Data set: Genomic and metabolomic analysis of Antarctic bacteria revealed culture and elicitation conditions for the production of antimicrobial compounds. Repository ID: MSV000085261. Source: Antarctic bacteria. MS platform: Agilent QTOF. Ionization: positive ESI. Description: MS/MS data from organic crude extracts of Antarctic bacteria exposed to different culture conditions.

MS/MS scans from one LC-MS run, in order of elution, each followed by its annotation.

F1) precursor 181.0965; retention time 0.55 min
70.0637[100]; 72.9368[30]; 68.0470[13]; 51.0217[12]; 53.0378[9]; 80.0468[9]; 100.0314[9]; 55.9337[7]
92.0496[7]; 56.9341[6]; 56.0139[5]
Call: Composition C9H13N2O2+; not identified further.
Peak formulas, by exact mass: 51.0217 C4H3+ (C5H10N2O2 lost); 53.0378 C4H5+ (C5H8N2O2 lost); 56.0139 C2H2NO+ (C7H11NO lost); 70.0637 C4H8N+ (C5H5NO2 lost); 92.0496 C6H6N+ (C3H7NO2 lost)

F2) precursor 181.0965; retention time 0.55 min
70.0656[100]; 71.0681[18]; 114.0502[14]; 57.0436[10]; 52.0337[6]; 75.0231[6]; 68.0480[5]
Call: Composition C9H13N2O2+; not identified further.
Peak formulas, by exact mass: 57.0436 C2H5N2+ (C7H8O2 lost); 68.0480 C4H6N+ (C5H7NO2 lost); 70.0656 C4H8N+ (C5H5NO2 lost)

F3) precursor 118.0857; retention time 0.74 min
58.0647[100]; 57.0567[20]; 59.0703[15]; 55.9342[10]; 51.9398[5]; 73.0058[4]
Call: Composition C5H12NO2+; not identified further. Class: Carboxylic acids and derivatives.
Peak formulas, by exact mass: 58.0647 C3H8N+ (C2H4O2 lost)

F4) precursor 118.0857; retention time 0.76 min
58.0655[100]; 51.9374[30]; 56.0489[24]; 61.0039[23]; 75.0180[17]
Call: Composition C5H12NO2+; not identified further.
Peak formulas, by exact mass: 56.0489 C3H6N+ (C2H6O2 lost); 58.0655 C3H8N+ (C2H4O2 lost)

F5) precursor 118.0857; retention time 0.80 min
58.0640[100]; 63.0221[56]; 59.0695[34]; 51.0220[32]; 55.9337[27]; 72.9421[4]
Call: Composition C5H12NO2+; not identified further.
Peak formulas, by exact mass: 51.0220 C4H3+ (CH9NO2 lost); 58.0640 C3H8N+ (C2H4O2 lost)
